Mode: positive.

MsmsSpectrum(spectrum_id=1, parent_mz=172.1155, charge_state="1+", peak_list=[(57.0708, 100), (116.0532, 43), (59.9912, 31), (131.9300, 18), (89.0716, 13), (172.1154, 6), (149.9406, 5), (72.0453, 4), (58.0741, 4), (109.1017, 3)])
Ion C9H18NS+, likely [M+H]+ of C9H17NS; structure open. Confidence 0.99. Elutes at 0.0 min.
Possible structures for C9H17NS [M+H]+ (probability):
- CC(C)CCCCCN=C=S (in silico): 15%
- 1-isothiocyanato-2,4,4-trimethylpentane, CC(CN=C=S)CC(C)(C)C: 9%
- 2-isothiocyanato-2,4,4-trimethylpentane, CC(C)(C)CC(C)(C)N=C=S: 7%
- something else: 69%
Peak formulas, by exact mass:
- 57.0708: C4H9+
- 59.9912: CH2NS+
- 116.0532: C5H10NS+ (loss of C4H8)
- 172.1154: C9H18NS+ (precursor)

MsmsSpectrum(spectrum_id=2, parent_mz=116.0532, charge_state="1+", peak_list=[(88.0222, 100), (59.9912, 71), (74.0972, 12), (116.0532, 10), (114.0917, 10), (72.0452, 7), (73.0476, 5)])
Ion formula C5H10NS+; adduct and structure open. Possibly formed in the source. Confidence 0.98. Elutes at 0.1 min.
Peak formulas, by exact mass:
- 59.9912: CH2NS+ (loss of C4H8)
- 88.0222: C3H6NS+ (loss of C2H4)
- 116.0532: C5H10NS+ (precursor)

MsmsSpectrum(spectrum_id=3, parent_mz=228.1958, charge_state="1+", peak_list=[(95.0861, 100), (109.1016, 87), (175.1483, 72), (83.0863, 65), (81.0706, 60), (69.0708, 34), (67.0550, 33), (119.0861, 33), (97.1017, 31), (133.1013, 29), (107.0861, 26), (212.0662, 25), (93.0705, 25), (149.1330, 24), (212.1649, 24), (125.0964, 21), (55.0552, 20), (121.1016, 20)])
Ion formula C13H26NO2+; adduct and structure open. Confidence 1.00. Elutes at 0.1 min.
Peak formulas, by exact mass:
- 55.0552: C4H7+
- 67.0550: C5H7+
- 69.0708: C5H9+
- 81.0706: C6H9+
- 83.0863: C6H11+
- 93.0705: C7H9+
- 95.0861: C7H11+
- 97.1017: C7H13+
- 107.0861: C8H11+
- 109.1016: C8H13+
- 119.0861: C9H11+
- 121.1016: C9H13+
- 125.0964: C8H13O+
- 133.1013: C10H13+ (loss of C3H13NO2)
- 149.1330: C11H17+ (loss of C2H9NO2)
- 175.1483: C13H19+ (loss of 2 H2O + NH3)
- 212.1649: C12H22NO2+ (loss of CH4)

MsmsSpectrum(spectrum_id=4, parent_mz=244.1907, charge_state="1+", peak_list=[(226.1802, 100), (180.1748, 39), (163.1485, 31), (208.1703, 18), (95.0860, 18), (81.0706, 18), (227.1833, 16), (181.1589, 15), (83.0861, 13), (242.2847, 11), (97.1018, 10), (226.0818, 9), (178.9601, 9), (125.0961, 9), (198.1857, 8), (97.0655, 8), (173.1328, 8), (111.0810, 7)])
Ion C13H26NO3+, likely [M+H]+ of C13H25NO3; structure open. Likely class: Fatty Acyls. Confidence 0.95. Elutes at 0.2 min.
Possible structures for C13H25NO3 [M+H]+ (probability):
- 13-amino-13-oxotridecanoic acid, NC(=O)CCCCCCCCCCCC(=O)O (in silico): 21%
- something else: 79%
Peak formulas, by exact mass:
- 81.0706: C6H9+
- 83.0861: C6H11+
- 95.0860: C7H11+
- 97.0655: C6H9O+
- 97.1018: C7H13+
- 111.0810: C7H11O+
- 125.0961: C8H13O+
- 163.1485: C12H19+ (loss of CH7NO3)
- 173.1328: C13H17+ (loss of H9NO3)
- 180.1748: C12H22N+ (loss of CH2O2 + H2O)
- 181.1589: C12H21O+ (loss of CH5NO2)
- 198.1857: C12H24NO+ (loss of CH2O2)
- 208.1703: C13H22NO+ (loss of 2 H2O)
- 226.1802: C13H24NO2+ (loss of H2O)

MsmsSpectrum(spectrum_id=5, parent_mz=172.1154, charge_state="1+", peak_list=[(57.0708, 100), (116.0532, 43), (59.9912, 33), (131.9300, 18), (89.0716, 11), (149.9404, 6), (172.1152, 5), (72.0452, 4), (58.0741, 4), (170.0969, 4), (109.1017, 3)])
Ion C9H18NS+, likely [M+H]+ of C9H17NS; structure open. Confidence 0.99. Elutes at 0.2 min.
Possible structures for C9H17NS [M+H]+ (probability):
- CC(C)CCCCCN=C=S (in silico): 15%
- 1-isothiocyanato-2,4,4-trimethylpentane, CC(CN=C=S)CC(C)(C)C: 9%
- 2-isothiocyanato-2,4,4-trimethylpentane, CC(C)(C)CC(C)(C)N=C=S: 7%
- something else: 69%
Peak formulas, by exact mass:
- 57.0708: C4H9+
- 59.9912: CH2NS+
- 116.0532: C5H10NS+ (loss of C4H8)
- 172.1152: C9H18NS+ (precursor)

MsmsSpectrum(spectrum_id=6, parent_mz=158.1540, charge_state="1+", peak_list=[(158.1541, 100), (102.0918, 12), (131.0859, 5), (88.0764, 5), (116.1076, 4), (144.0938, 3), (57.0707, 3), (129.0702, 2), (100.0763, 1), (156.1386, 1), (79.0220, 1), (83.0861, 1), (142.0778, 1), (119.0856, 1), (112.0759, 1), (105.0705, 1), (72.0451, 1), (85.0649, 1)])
Ion formula C9H20NO+; adduct and structure open. Confidence 0.95. Elutes at 0.3 min.
Possible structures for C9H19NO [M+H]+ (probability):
- N-ethyl-5-methylhexanamide, CCNC(=O)CCCC(C)C: 11%
- something else: 89%
Peak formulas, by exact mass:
- 57.0707: C4H9+
- 72.0451: C3H6NO+ (loss of C6H14)
- 83.0861: C6H11+ (loss of C3H9NO)
- 85.0649: C5H9O+ (loss of C4H11N)
- 88.0764: C4H10NO+ (loss of C5H10)
- 100.0763: C5H10NO+ (loss of C4H10)
- 102.0918: C5H12NO+ (loss of C4H8)
- 116.1076: C6H14NO+ (loss of C3H6)
- 158.1541: C9H20NO+ (precursor)

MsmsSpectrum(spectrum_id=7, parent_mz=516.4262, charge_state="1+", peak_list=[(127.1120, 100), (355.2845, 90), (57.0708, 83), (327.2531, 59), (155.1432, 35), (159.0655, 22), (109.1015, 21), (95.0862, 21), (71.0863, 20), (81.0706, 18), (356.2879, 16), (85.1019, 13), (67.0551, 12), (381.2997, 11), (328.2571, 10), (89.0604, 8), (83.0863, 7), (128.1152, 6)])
Ion C29H58NO6+, likely [M+NH4]+ of C29H54O6; structure open. Confidence 0.96. Elutes at 0.3 min.
Peak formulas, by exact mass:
- 57.0708: C4H9+
- 67.0551: C5H7+
- 71.0863: C5H11+
- 81.0706: C6H9+
- 83.0863: C6H11+
- 85.1019: C6H13+
- 95.0862: C7H11+
- 109.1015: C8H13+
- 127.1120: C8H15O+
- 155.1432: C10H19O+
- 159.0655: C7H11O4+
- 327.2531: C19H35O4+
- 355.2845: C21H39O4+

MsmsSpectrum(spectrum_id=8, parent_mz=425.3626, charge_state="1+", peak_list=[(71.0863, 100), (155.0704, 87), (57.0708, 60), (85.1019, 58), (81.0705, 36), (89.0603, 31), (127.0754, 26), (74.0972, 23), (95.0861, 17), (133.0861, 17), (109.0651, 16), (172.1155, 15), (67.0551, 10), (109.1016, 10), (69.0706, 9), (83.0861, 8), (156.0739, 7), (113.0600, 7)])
Ion C26H49O4+, likely [M+H]+ of C26H48O4; structure open. Confidence 0.91. Elutes at 0.3 min.
Possible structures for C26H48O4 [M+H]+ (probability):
- DINCH, CC(C)CCCCCCOC(=O)C1CCCCC1C(=O)OCCCCCCC(C)C: 19%
- CC(C)CCCCCCCCCCCCCCCOC(=O)C1CCCCC1C(=O)O: 10%
- something else: 71%
Peak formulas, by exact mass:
- 57.0708: C4H9+
- 67.0551: C5H7+
- 69.0706: C5H9+
- 71.0863: C5H11+
- 81.0705: C6H9+
- 83.0861: C6H11+
- 85.1019: C6H13+
- 95.0861: C7H11+
- 109.0651: C7H9O+
- 109.1016: C8H13+
- 113.0600: C6H9O2+
- 127.0754: C7H11O2+
- 155.0704: C8H11O3+

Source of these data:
Species: Streptomyces nojiriensis
Mass spectrometer: Q Exactive HF
Preparation in this study: Culture extract analysed by LC-MS/MS on a Q Exactive HF; HPLC with UV detection at 310 and 420 nm; molecular networking on GNPS.
Study design: Culture extracts of Streptomyces nojiriensis JCM 3382 were profiled by LC-MS/MS and GNPS molecular networking to detect secondary metabolites such as nojirimycin, tambromycins, setomimycin and linearmycins. The three runs are replicate extracts of one strain with no comparison groups.
Sample metadata: strain: JCM 3382; genome: CP071139; genotype: wild type; material: culture extract
Study: LC-MS/MS analaysis of Streptomyces nojiriensis JCM 3382 for secondary metabolite screening
Tags: Streptomyces nojiriensis JCM 3382, antibiotics, nojirimycin, biosynthetic gene cluster, secondary metabolism, comparative genomics
